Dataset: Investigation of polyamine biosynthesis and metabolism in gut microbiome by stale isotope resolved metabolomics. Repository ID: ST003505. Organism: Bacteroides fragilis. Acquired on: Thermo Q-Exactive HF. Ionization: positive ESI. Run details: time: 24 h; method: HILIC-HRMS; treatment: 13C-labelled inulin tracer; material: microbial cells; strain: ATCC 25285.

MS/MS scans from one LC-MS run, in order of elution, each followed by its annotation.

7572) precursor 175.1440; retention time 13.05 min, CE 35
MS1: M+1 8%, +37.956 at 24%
84.0813 999 C5H10N+ (loss of C3H9NO2)
85.0847 20
114.0552 22
129.0183 26
130.0863 925 C6H12NO2+ (loss of C2H7N)
130.1227 208 C7H16NO+ (loss of CH3NO)
131.0899 29
139.0024 29
158.1175 45 C8H16NO2+ (loss of NH3)
175.1440 666 C8H19N2O2+ precursor
Call: Level 3: related to the [M+H]+ ion of N-Methyllysine, CNCCCCC(N)C(=O)O, with +CH2 (+14.0157 Da). Formula C8H18N2O2, [M+H]+. Likely change: one more CH2 (methylated form or homolog). The link is tentative.

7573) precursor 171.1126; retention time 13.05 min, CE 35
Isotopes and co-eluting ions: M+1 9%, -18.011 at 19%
72.0450 99 C3H6NO+ (loss of C5H9NO)
83.0861 26 C6H11+ (loss of C2H4N2O2)
89.0714 144 C3H9N2O+ (loss of C5H6O)
114.0913 16
125.1075 513 C7H13N2+ (loss of CH2O2)
126.0914 34 C7H12NO+ (loss of CH3NO)
142.0862 21 C7H12NO2+ (loss of CH3N)
154.0862 35 C8H12NO2+ (loss of NH3)
171.1127 999 C8H15N2O2+ precursor
Call: The ion is C8H15N2O2+. (p = 0.99)

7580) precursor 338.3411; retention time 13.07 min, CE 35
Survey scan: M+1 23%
57.0706 535 C4H9+
69.0706 892 C5H9+
71.0862 437 C5H11+
81.0704 501 C6H9+
83.0861 936 C6H11+
95.0860 663 C7H11+
97.1016 921 C7H13+
111.1171 436 C8H15+
121.1014 424 C9H13+
135.1169 504 C10H15+
149.1325 404 C11H17+ (loss of C11H27NO)
303.3045 555 C22H39+ (loss of H2O + NH3)
321.3148 512 C22H41O+ (loss of NH3)
338.3415 999 C22H44NO+ precursor
Call: The ion is C22H44NO+. Class: Fatty Acyls. (p = 1.00)

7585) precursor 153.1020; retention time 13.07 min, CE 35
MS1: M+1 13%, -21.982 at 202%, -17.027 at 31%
65.0807 33
105.0355 31
105.9006 31
109.0763 195 C6H9N2+ (loss of C2H4O)
123.0918 149 C7H11N2+ (loss of CH2O)
125.0708 36 C6H9N2O+ (loss of C2H4)
136.0757 49 C8H10NO+ (loss of NH3)
153.1022 999 C8H13N2O+ precursor
Call: The ion is C8H13N2O+. (p = 1.00)

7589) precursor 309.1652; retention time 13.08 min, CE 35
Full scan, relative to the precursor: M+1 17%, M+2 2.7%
81.0340 101 C5H5O+
84.0813 739 C5H10N+
96.0448 76 C5H6NO+
110.0606 123 C6H8NO+ (loss of C6H17NO6)
111.0443 77 C6H7O2+ (loss of C6H18N2O5)
128.0707 706 C6H10NO2+ (loss of C6H15NO5)
130.0864 462 C6H12NO2+ (loss of C6H13NO5)
147.1128 152 C6H15N2O2+ (loss of C6H10O5)
212.1283 76 C11H18NO3+ (loss of CH7NO4)
225.1233 999 C11H17N2O3+ (loss of CH8O4)
273.1443 484 C12H21N2O5+ (loss of 2 H2O)
274.1284 100
291.1553 239 C12H23N2O6+ (loss of H2O)
309.1652 225 C12H25N2O7+ precursor
Call: C12H24N2O7, [M+H]+: fructosyl-lysine or an isomer (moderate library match). C(CCNCC(=O)C(O)C(O)C(O)CO)CC(N)C(=O)O. (Carboxylic acids and derivatives)

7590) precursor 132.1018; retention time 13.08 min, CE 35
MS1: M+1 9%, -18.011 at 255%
50.8954 88
60.0451 376 C2H6NO+ (loss of C4H8O)
67.9902 115
70.0657 98 C4H8N+ (loss of C2H6O2)
72.0814 313 C4H10N+ (loss of C2H4O2)
83.0609 123
84.0074 89
84.0201 91
86.0605 152 C4H8NO+ (loss of C2H6O)
86.0969 999 C5H12N+ (loss of CH2O2)
88.0760 126 C4H10NO+ (loss of C2H4O)
101.0712 185
114.0915 444 C6H12NO+ (loss of H2O)
115.0949 104
Call: Ion C6H14NO2+, likely [M+H]+ of C6H13NO2; structure open. (p = 0.94).
Chance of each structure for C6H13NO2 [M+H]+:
3-(ethylamino)-4-hydroxybutan-2-one, CCNC(CO)C(C)=O: 0.34
something else: 0.66

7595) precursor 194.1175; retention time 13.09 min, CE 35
58.0658 35
59.0499 42 C3H7O+ (loss of C8H9NO)
71.0737 90
72.0814 999 C4H10N+ (loss of C7H6O2)
84.0813 111 C5H10N+ (loss of C6H6O2)
123.0112 587
129.0184 49
135.0441 212 C8H7O2+ (loss of C3H9N)
147.0804 140 C10H11O+ (loss of CH5NO)
148.0393 58
149.0234 36
163.0389 74
176.9613 64
194.1175 391 C11H16NO2+ precursor
Call: The ion is C11H16NO2+. (p = 1.00)

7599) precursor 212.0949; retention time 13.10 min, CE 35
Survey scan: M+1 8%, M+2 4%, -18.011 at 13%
53.0240 7
72.0814 25 C4H10N+ (loss of C3H8O4S)
90.0918 76 C4H12NO+ (loss of C3H6O3S)
123.0111 65 C3H7O3S+ (loss of C4H11NO)
158.0711 6
168.0688 39 C5H14NO3S+ (loss of C2H4O)
212.0949 999 C7H18NO4S+ precursor
Call: The ion is C7H18NO4S+. Class: Organic sulfonic acids and derivatives. (p = 1.00)
